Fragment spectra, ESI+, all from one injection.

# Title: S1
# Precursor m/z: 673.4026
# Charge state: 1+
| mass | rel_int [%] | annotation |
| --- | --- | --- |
| 89.062 | 14 |  |
| 125.097 | 12 | C8H13O+ |
| 133.086 | 18 |  |
| 171.101 | 5 | C9H15O3+ |
| 175.097 | 4 | C8H15O4+ |
| 177.114 | 10 |  |
| 197.119 | 6 |  |
| 199.131 | 6 | C11H19O3+ |
| 215.128 | 100 | C11H19O4+ |
| 216.131 | 10 |  |
| 241.141 | 7 |  |
| 259.152 | 18 |  |
| 265.156 | 4 |  |
| 293.120 | 5 |  |
| 303.180 | 28 | C15H27O6+ |
| 308.124 | 5 |  |
| 347.207 | 10 | C17H31O7+ |
| 479.277 | 5 |  |
| 573.355 | 7 |  |
| 655.390 | 24 | C31H59O14+ |
| 656.404 | 5 |  |
| 673.401 | 14 | C31H61O15+ precursor |
//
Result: Likely formula C31H60O15 ([M+H]+, ion C31H61O15+). Observed at 4.0 min.
Ranked candidates for C31H60O15 [M+H]+: 22% O=C(O)CCCCCCCC(=O)OCCOCCOCCOCCOCCOCCOCCOCCOCCOCCOCCO (in silico); 78% other

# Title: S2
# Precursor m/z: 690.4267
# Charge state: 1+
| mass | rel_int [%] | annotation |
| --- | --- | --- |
| 89.061 | 8 |  |
| 125.097 | 2 |  |
| 133.086 | 8 |  |
| 177.112 | 2 |  |
| 197.116 | 3 | C11H17O3+ |
| 215.128 | 64 | C11H19O4+ |
| 216.132 | 12 |  |
| 217.133 | 3 |  |
| 241.142 | 4 | C13H21O4+ |
| 259.156 | 12 | C16H21NO2+• |
| 303.176 | 10 |  |
| 304.187 | 2 |  |
| 329.191 | 2 |  |
| 347.207 | 6 | C17H31O7+ |
| 391.227 | 2 |  |
| 655.381 | 7 |  |
| 656.389 | 3 |  |
| 673.400 | 12 | C31H61O15+ |
| 674.415 | 4 |  |
| 675.401 | 4 |  |
| 687.335 | 2 |  |
| 690.427 | 100 | C31H64NO15+ precursor |
//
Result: Likely formula C31H60O15 ([M+NH4]+, ion C31H64NO15+). Observed at 4.0 min.
Ranked candidates for C31H60O15 [M+NH4]+: 19% O=C(O)CCCCCCCC(=O)OCCOCCOCCOCCOCCOCCOCCOCCOCCOCCOCCO (in silico); 81% other

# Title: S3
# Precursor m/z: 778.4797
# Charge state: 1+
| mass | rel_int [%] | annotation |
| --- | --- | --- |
| 89.060 | 5 | C4H9O2+ |
| 125.096 | 4 | C8H13O+ |
| 133.063 | 4 |  |
| 133.086 | 15 |  |
| 195.945 | 3 |  |
| 197.119 | 8 |  |
| 215.127 | 87 | C11H19O4+ |
| 216.133 | 10 |  |
| 241.147 | 3 |  |
| 259.152 | 12 | C13H23O5+ |
| 303.175 | 6 | C22H23O+ |
| 304.185 | 4 |  |
| 347.212 | 5 |  |
| 391.235 | 6 |  |
| 714.282 | 3 |  |
| 743.448 | 4 |  |
| 744.432 | 4 | C34H66NO16+ |
| 761.453 | 8 | C35H69O17+ |
| 762.470 | 8 |  |
| 775.370 | 3 |  |
| 778.479 | 100 | C35H72NO17+ precursor |
//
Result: Likely formula C35H68O17 ([M+NH4]+, ion C35H72NO17+). Observed at 4.0 min.
Ranked candidates for C35H68O17 [M+NH4]+: 20% O=C(O)CCCCCCCC(=O)OCCOCCOCCOCCOCCOCCOCCOCCOCCOCCOCCOCCOCCO (in silico); 80% other

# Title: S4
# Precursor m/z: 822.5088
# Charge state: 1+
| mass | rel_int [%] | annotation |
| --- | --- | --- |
| 89.060 | 8 | C4H9O2+ |
| 133.087 | 11 |  |
| 161.119 | 4 |  |
| 177.113 | 7 | C11H15NO+• |
| 197.120 | 4 |  |
| 215.129 | 65 | C14H17NO+• |
| 216.132 | 10 |  |
| 241.139 | 4 |  |
| 242.142 | 3 |  |
| 259.157 | 11 | C16H21NO2+• |
| 303.181 | 11 |  |
| 347.205 | 3 | C17H31O7+ |
| 391.225 | 4 | C26H31O3+ |
| 399.151 | 3 |  |
| 435.261 | 3 |  |
| 623.342 | 3 |  |
| 689.101 | 4 |  |
| 774.410 | 3 |  |
| 783.353 | 5 |  |
| 805.490 | 7 |  |
| 806.474 | 4 | C36H72NO18+ |
| 822.506 | 100 | C37H76NO18+ precursor |
//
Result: Ion formula C37H76NO18+; adduct and structure open. Observed at 4.1 min.

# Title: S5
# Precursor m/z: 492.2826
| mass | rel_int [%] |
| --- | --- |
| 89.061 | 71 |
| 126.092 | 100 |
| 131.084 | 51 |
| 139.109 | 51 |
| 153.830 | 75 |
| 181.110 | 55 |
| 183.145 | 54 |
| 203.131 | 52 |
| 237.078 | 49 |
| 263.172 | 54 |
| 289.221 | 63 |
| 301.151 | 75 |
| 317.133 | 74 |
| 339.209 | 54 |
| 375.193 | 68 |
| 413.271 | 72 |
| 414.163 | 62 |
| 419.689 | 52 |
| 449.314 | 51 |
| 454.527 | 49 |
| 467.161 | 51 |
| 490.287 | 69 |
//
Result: Not annotated. Observed at 4.3 min.

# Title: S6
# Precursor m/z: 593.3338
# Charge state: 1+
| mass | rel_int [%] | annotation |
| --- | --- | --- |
| 120.081 | 3 |  |
| 124.078 | 7 |  |
| 164.073 | 6 |  |
| 166.088 | 5 |  |
| 180.103 | 100 | C10H14NO2+ |
| 181.108 | 11 |  |
| 285.150 | 3 |  |
| 302.155 | 4 |  |
| 303.171 | 80 | C17H23N2O3+ |
| 304.172 | 20 |  |
| 305.173 | 4 |  |
| 343.167 | 27 |  |
| 344.170 | 20 | C14H24N4O6+• |
| 345.179 | 9 | C19H25N2O4+ |
| 468.251 | 18 |  |
| 469.248 | 6 | C30H33N2O3+ |
| 470.254 | 3 |  |
| 591.315 | 10 |  |
| 593.333 | 30 | C33H45N4O6+ precursor |
//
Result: Likely formula C33H44N4O6 ([M+H]+, ion C33H45N4O6+). Class: Tetrapyrroles and derivatives. Observed at 4.7 min.
Ranked candidates for C33H44N4O6 [M+H]+: 47% Urobilinogen, CCC1=C(C)C(Cc2[nH]c(Cc3[nH]c(CC4NC(=O)C(C)=C4CC)c(C)c3CCC(=O)O)c(CCC(=O)O)c2C)NC1=O; 14% CCC1=C(C)C(Cc2[nH]c(Cc3[nH]c(CC4NC(=O)C(CC)=C4C)c(C)c3CCC(=O)O)c(CCC(=O)O)c2C)NC1=O; 39% other

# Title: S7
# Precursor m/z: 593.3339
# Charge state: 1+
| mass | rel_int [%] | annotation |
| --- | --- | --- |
| 124.077 | 6 |  |
| 164.071 | 5 | C9H10NO2+ |
| 180.103 | 76 | C10H14NO2+ |
| 181.105 | 8 |  |
| 303.171 | 100 | C17H23N2O3+ |
| 304.174 | 21 |  |
| 343.167 | 18 |  |
| 344.172 | 12 | C19H24N2O4+• |
| 468.248 | 20 | C26H34N3O5+ |
| 469.254 | 6 |  |
| 593.335 | 33 | C33H45N4O6+ precursor |
//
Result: Likely formula C33H44N4O6 ([M+H]+, ion C33H45N4O6+). Class: Tetrapyrroles and derivatives. Observed at 4.7 min.
Ranked candidates for C33H44N4O6 [M+H]+: 47% Urobilinogen, CCC1=C(C)C(Cc2[nH]c(Cc3[nH]c(CC4NC(=O)C(C)=C4CC)c(C)c3CCC(=O)O)c(CCC(=O)O)c2C)NC1=O; 14% CCC1=C(C)C(Cc2[nH]c(Cc3[nH]c(CC4NC(=O)C(CC)=C4C)c(C)c3CCC(=O)O)c(CCC(=O)O)c2C)NC1=O; 39% other

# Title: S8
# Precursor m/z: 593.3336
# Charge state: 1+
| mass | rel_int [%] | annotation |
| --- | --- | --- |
| 124.076 | 6 | C7H10NO+ |
| 164.071 | 5 |  |
| 180.102 | 74 | C10H14NO2+ |
| 181.105 | 11 |  |
| 303.171 | 100 | C17H23N2O3+ |
| 304.174 | 18 |  |
| 343.166 | 14 | C19H23N2O4+ |
| 344.172 | 9 |  |
| 468.249 | 18 |  |
| 469.253 | 6 |  |
| 593.333 | 27 | C33H45N4O6+ precursor |
//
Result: Likely formula C33H44N4O6 ([M+H]+, ion C33H45N4O6+). Class: Tetrapyrroles and derivatives. Observed at 4.7 min.
Ranked candidates for C33H44N4O6 [M+H]+: 47% Urobilinogen, CCC1=C(C)C(Cc2[nH]c(Cc3[nH]c(CC4NC(=O)C(C)=C4CC)c(C)c3CCC(=O)O)c(CCC(=O)O)c2C)NC1=O; 14% CCC1=C(C)C(Cc2[nH]c(Cc3[nH]c(CC4NC(=O)C(CC)=C4C)c(C)c3CCC(=O)O)c(CCC(=O)O)c2C)NC1=O; 39% other

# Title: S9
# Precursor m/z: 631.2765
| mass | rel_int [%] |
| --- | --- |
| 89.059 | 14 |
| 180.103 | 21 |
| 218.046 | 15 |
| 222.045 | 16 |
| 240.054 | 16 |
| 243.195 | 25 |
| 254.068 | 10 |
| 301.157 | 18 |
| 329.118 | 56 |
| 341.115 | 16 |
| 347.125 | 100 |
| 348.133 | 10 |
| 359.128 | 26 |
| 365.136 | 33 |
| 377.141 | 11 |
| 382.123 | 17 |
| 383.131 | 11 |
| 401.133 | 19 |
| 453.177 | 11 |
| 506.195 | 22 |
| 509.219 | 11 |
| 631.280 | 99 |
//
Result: No confident match or formula. Observed at 4.7 min.

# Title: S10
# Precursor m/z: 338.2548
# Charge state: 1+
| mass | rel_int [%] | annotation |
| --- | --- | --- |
| 126.091 | 3 |  |
| 171.138 | 100 | C10H19O2+ |
| 172.144 | 13 |  |
| 173.145 | 3 |  |
| 180.102 | 48 | C10H14NO2+ |
| 181.104 | 7 |  |
| 206.050 | 9 |  |
| 222.046 | 4 |  |
| 224.061 | 8 |  |
| 240.052 | 4 |  |
| 303.173 | 5 |  |
| 317.155 | 5 |  |
| 318.159 | 10 |  |
| 318.659 | 7 |  |
| 321.231 | 9 |  |
| 331.132 | 4 |  |
//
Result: Ion formula C16H36NO6+; adduct and structure open. Class: Fatty Acyls. Observed at 4.9 min.

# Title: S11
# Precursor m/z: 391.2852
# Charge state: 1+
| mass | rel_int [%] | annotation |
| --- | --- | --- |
| 133.102 | 5 |  |
| 147.117 | 9 |  |
| 161.132 | 7 | C12H17+ |
| 173.134 | 5 |  |
| 199.148 | 8 | C15H19+ |
| 201.163 | 4 | C15H21+ |
| 213.165 | 5 |  |
| 215.179 | 10 | C16H23+ |
| 273.186 | 5 |  |
| 309.256 | 21 | C23H33+ |
| 310.263 | 4 |  |
| 319.246 | 5 |  |
| 327.269 | 36 | C23H35O+ |
| 328.271 | 8 |  |
| 337.253 | 22 | C24H33O+ |
| 338.258 | 4 |  |
| 355.264 | 78 | C24H35O2+ |
| 356.266 | 17 |  |
| 373.273 | 100 | C24H37O3+ |
| 374.280 | 21 | C24H38O3+• |
| 389.244 | 16 |  |
| 391.284 | 39 | C24H39O4+ precursor |
//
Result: Level 3: C24H38O4 | [M+H]+ | 12-Ketolithocholic acid or isomer | CC(CCC(=O)O)C1CCC2C3CCC4CC(O)CCC4(C)C3CC(=O)C12C The isomer 3a,7k-chenodeoxy-cholic-acid (CC(CCC(=O)O)C1CCC2C3C(=O)CC4CC(O)CCC4(C)C3CCC12C) fits about as well. Belongs to Steroids and steroid derivatives. Observed at 4.9 min.

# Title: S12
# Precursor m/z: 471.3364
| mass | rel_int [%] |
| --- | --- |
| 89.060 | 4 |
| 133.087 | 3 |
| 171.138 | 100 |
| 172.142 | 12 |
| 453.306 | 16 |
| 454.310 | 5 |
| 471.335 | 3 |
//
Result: Unassigned. Observed at 4.9 min.

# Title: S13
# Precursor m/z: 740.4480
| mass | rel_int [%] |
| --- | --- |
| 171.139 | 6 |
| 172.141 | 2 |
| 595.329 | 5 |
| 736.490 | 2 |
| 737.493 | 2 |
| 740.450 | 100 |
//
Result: Not annotated. Observed at 5.0 min.

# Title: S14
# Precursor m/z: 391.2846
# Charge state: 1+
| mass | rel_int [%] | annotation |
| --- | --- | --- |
| 145.102 | 17 | C11H13+ |
| 147.117 | 5 |  |
| 149.132 | 7 | C11H17+ |
| 159.117 | 5 |  |
| 161.133 | 5 | C12H17+ |
| 199.149 | 10 | C15H19+ |
| 201.164 | 7 | C15H21+ |
| 213.164 | 7 | C16H21+ |
| 215.180 | 11 | C16H23+ |
| 227.181 | 3 |  |
| 245.153 | 4 | C16H21O2+ |
| 309.258 | 64 | C23H33+ |
| 310.261 | 14 |  |
| 319.242 | 4 | C24H31+ |
| 327.267 | 4 | C23H35O+ |
| 337.253 | 21 | C24H33O+ |
| 338.256 | 5 |  |
| 355.264 | 87 | C24H35O2+ |
| 356.268 | 20 |  |
| 373.274 | 100 | C24H37O3+ |
| 374.278 | 22 |  |
| 391.285 | 26 | C24H39O4+ precursor |
//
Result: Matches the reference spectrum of 12-Ketolithocholic acid. Formula C24H38O4, ion [M+H]+, structure CC(CCC(=O)O)C1CCC2C3CCC4CC(O)CCC4(C)C3CC(=O)C12C. Compound class: Lipids and lipid-like molecules / Steroids and steroid derivatives. Observed at 5.1 min.

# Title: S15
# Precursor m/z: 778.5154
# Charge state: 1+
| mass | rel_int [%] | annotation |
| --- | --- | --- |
| 89.061 | 9 |  |
| 133.085 | 9 |  |
| 145.102 | 4 |  |
| 171.138 | 100 | C10H19O2+ |
| 172.142 | 10 |  |
| 215.179 | 3 |  |
| 309.258 | 16 | C23H33+ |
| 310.262 | 3 |  |
| 337.255 | 9 |  |
| 355.263 | 26 | C24H35O2+ |
| 356.268 | 4 |  |
| 373.275 | 31 |  |
| 374.278 | 7 |  |
| 391.284 | 45 | C24H39O4+ |
| 392.286 | 11 |  |
| 761.493 | 10 |  |
| 762.497 | 3 |  |
| 778.515 | 75 | C36H76NO16+ precursor |
//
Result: Ion formula C36H76NO16+; adduct and structure open. Class: Fatty Acyls. Observed at 5.1 min.

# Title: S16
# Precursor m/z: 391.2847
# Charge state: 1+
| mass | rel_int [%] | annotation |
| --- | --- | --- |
| 133.101 | 4 |  |
| 145.101 | 20 | C11H13+ |
| 147.117 | 7 | C11H15+ |
| 149.133 | 8 | C11H17+ |
| 159.117 | 6 | C12H15+ |
| 161.133 | 6 | C12H17+ |
| 199.149 | 10 | C15H19+ |
| 201.165 | 7 |  |
| 213.165 | 7 |  |
| 215.180 | 10 | C16H23+ |
| 227.179 | 5 | C17H23+ |
| 245.154 | 4 | C16H21O2+ |
| 309.258 | 71 | C23H33+ |
| 310.262 | 17 |  |
| 319.241 | 5 | C24H31+ |
| 337.253 | 21 | C24H33O+ |
| 338.255 | 5 |  |
| 355.264 | 89 | C24H35O2+ |
| 356.266 | 23 |  |
| 373.273 | 100 | C24H37O3+ |
| 374.278 | 25 |  |
| 391.284 | 24 | C24H39O4+ precursor |
//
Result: Tentative: 12-Ketolithocholic acid (C24H38O4, [M+H]+), CC(CCC(=O)O)C1CCC2C3CCC4CC(O)CCC4(C)C3CC(=O)C12C, or a close isomer. Compound class: Steroids and steroid derivatives. Co-elutes with S15, which gives this ion as a fragment: possibly formed in the source. Observed at 5.1 min.

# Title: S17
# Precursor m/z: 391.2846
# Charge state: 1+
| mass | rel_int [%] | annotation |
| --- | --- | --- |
| 133.102 | 5 |  |
| 145.102 | 21 | C11H13+ |
| 147.116 | 6 |  |
| 149.133 | 6 | C11H17+ |
| 159.117 | 5 |  |
| 161.133 | 5 | C12H17+ |
| 199.148 | 8 | C15H19+ |
| 201.164 | 7 | C15H21+ |
| 213.163 | 7 | C16H21+ |
| 215.181 | 9 |  |
| 245.154 | 6 | C16H21O2+ |
| 309.257 | 72 | C23H33+ |
| 310.262 | 17 |  |
| 319.242 | 4 | C24H31+ |
| 327.268 | 4 | C23H35O+ |
| 337.253 | 24 | C24H33O+ |
| 338.258 | 5 |  |
| 355.263 | 93 | C24H35O2+ |
| 356.267 | 21 |  |
| 373.274 | 100 | C24H37O3+ |
| 374.277 | 22 |  |
| 391.284 | 24 | C24H39O4+ precursor |
//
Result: Level 2: 12-Ketolithocholic acid | C24H38O4 | [M+H]+ | CC(CCC(=O)O)C1CCC2C3CCC4CC(O)CCC4(C)C3CC(=O)C12C Regioisomers cannot be ruled out by MS2. Compound class: Lipids and lipid-like molecules > Steroids and steroid derivatives. May be an in-source fragment of S15. Observed at 5.1 min.

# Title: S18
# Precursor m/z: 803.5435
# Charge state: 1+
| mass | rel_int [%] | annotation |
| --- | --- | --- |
| 171.138 | 3 |  |
| 373.274 | 3 |  |
| 391.284 | 5 | C24H39O4+ |
| 392.288 | 5 |  |
| 413.267 | 100 |  |
| 414.270 | 26 |  |
| 415.273 | 4 |  |
| 803.543 | 10 | C48H76NaO8+ precursor |
//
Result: Ion formula C48H76NaO8+; adduct and structure open. Class: Steroids and steroid derivatives. Observed at 5.1 min.

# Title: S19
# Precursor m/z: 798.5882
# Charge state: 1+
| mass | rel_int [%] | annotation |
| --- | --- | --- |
| 215.179 | 3 |  |
| 309.258 | 22 | C23H33+ |
| 310.259 | 5 |  |
| 327.270 | 3 |  |
| 337.253 | 8 | C24H33O+ |
| 338.258 | 3 |  |
| 355.263 | 32 | C24H35O2+ |
| 356.266 | 8 |  |
| 373.274 | 42 | C24H37O3+ |
| 374.279 | 13 |  |
| 391.285 | 77 | C24H39O4+ |
| 392.288 | 24 |  |
| 393.291 | 4 |  |
| 408.311 | 34 | C24H42NO4+ |
| 409.314 | 11 |  |
| 413.266 | 100 | C26H37O4+ |
| 414.270 | 10 |  |
| 605.393 | 3 |  |
//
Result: Ion formula C48H80NO8+; adduct and structure open. Another ion of the same compound would help confirm this. Observed at 5.1 min.

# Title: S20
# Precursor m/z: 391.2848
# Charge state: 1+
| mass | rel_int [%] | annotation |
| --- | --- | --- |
| 145.102 | 19 |  |
| 147.117 | 6 |  |
| 149.134 | 8 |  |
| 159.117 | 6 |  |
| 199.147 | 11 | C15H19+ |
| 201.164 | 8 | C15H21+ |
| 213.164 | 8 | C16H21+ |
| 215.178 | 10 |  |
| 227.180 | 5 | C17H23+ |
| 245.153 | 5 | C16H21O2+ |
| 309.258 | 69 | C23H33+ |
| 310.261 | 18 |  |
| 319.243 | 5 | C24H31+ |
| 327.268 | 5 | C23H35O+ |
| 337.253 | 21 | C24H33O+ |
| 338.253 | 5 |  |
| 355.263 | 94 | C24H35O2+ |
| 356.266 | 23 |  |
| 373.274 | 100 | C24H37O3+ |
| 374.278 | 26 |  |
| 375.278 | 4 |  |
| 391.285 | 31 | C24H39O4+ precursor |
//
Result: 12-Ketolithocholic acid, C24H38O4, [M+H]+, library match (level 2). SMILES CC(CCC(=O)O)C1CCC2C3CCC4CC(O)CCC4(C)C3CC(=O)C12C. Class: Steroids and steroid derivatives. Co-elutes with S15, which gives this ion as a fragment: possibly formed in the source. Observed at 5.1 min.

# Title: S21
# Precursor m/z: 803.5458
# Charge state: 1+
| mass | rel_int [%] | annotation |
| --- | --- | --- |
| 171.138 | 4 | C10H19O2+ |
| 355.264 | 3 |  |
| 373.273 | 4 |  |
| 391.284 | 3 |  |
| 392.287 | 3 |  |
| 413.266 | 100 |  |
| 414.270 | 27 |  |
| 415.273 | 4 |  |
| 803.543 | 12 | C48H76NaO8+ precursor |
//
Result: Ion formula C48H76NaO8+; adduct and structure open. Class: Steroids and steroid derivatives. Observed at 5.1 min.

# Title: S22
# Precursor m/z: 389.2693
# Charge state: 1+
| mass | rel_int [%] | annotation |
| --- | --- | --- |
| 119.087 | 9 |  |
| 133.100 | 13 |  |
| 135.115 | 8 |  |
| 145.101 | 36 | C11H13+ |
| 147.116 | 18 | C11H15+ |
| 149.133 | 12 |  |
| 159.118 | 12 |  |
| 161.133 | 12 |  |
| 171.117 | 8 | C13H15+ |
| 199.149 | 15 |  |
| 213.163 | 16 | C16H21+ |
| 215.180 | 22 | C16H23+ |
| 309.258 | 82 | C23H33+ |
| 310.262 | 13 |  |
| 319.244 | 12 |  |
| 325.253 | 11 | C23H33O+ |
| 337.252 | 33 |  |
| 353.251 | 9 |  |
| 355.263 | 100 |  |
| 356.267 | 13 |  |
| 371.263 | 25 |  |
| 373.273 | 86 |  |
//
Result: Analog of 12-Ketolithocholic acid (CC(CCC(=O)O)C1CCC2C3CCC4CC(O)CCC4(C)C3CC(=O)C12C); mass difference -2.0157, -H2. (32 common, 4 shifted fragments) That gives C24H36O4 ([M+H]+). Reads as two fewer hydrogens (one more ring or double bond). The formula is firmer than the structure. Observed at 5.1 min.

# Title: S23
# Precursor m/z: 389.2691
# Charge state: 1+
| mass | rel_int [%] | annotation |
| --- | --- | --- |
| 119.085 | 7 | C9H11+ |
| 145.101 | 16 | C11H13+ |
| 147.116 | 18 | C11H15+ |
| 149.133 | 11 | C11H17+ |
| 157.104 | 7 |  |
| 159.116 | 9 | C12H15+ |
| 199.149 | 10 |  |
| 201.165 | 10 |  |
| 213.167 | 14 |  |
| 245.155 | 11 |  |
| 307.242 | 6 | C23H31+ |
| 309.258 | 42 | C23H33+ |
| 310.263 | 7 |  |
| 325.252 | 39 | C23H33O+ |
| 327.266 | 6 | C23H35O+ |
| 337.256 | 14 |  |
| 353.250 | 10 |  |
| 355.262 | 63 |  |
| 371.259 | 100 | C24H35O3+ |
| 372.261 | 23 |  |
| 373.273 | 55 |  |
| 374.277 | 9 |  |
//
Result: Ion formula C24H37O4+; adduct and structure open. Class: Steroids and steroid derivatives. Observed at 5.1 min.

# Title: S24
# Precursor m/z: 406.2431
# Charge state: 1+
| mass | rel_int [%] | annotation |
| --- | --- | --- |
| 93.070 | 5 | C7H9+ |
| 107.086 | 9 |  |
| 121.103 | 5 |  |
| 149.133 | 100 | C11H17+ |
| 150.137 | 10 |  |
| 189.162 | 13 | C14H21+ |
| 208.177 | 3 |  |
| 209.154 | 6 | C13H21O2+ |
| 227.166 | 3 |  |
| 267.196 | 4 | C16H27O3+ |
| 269.174 | 9 | C15H25O4+ |
| 270.178 | 5 |  |
| 328.222 | 4 |  |
| 329.197 | 49 | C17H29O6+ |
| 330.203 | 14 |  |
//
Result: Likely formula C19H32O8 ([M+NH4]+, ion C19H36NO8+). Class: Carboxylic acids and derivatives. Observed at 5.2 min.

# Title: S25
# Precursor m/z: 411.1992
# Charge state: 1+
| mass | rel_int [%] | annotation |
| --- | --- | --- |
| 93.071 | 2 |  |
| 107.085 | 2 | C8H11+ |
| 108.091 | 1 |  |
| 125.064 | 1 |  |
| 149.133 | 16 | C11H17+ |
| 150.138 | 2 |  |
| 151.074 | 1 |  |
| 167.142 | 1 | C11H19O+ |
| 260.992 | 1 |  |
| 267.199 | 1 |  |
| 289.179 | 1 |  |
| 291.157 | 3 |  |
| 351.177 | 13 | C17H28NaO6+ |
| 352.183 | 5 |  |
| 355.137 | 1 | C15H24NaO8+ |
| 357.280 | 2 |  |
| 369.136 | 2 |  |
| 395.289 | 1 |  |
| 405.157 | 2 |  |
| 406.168 | 1 |  |
| 409.216 | 8 |  |
| 411.199 | 100 | C19H32NaO8+ precursor |
//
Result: Likely formula C19H32O8 ([M+Na]+, ion C19H32NaO8+). Class: Carboxylic acids and derivatives. Observed at 5.3 min.

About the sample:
Organism: Homo sapiens
Mass spectrometer: maXis impact HD
Preparation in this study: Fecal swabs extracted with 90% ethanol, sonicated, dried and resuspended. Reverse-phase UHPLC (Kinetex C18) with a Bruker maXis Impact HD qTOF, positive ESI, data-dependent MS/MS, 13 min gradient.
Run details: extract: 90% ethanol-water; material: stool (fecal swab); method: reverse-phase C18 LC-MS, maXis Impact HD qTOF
Data set: American Gut Phase 1 - Metabolomics
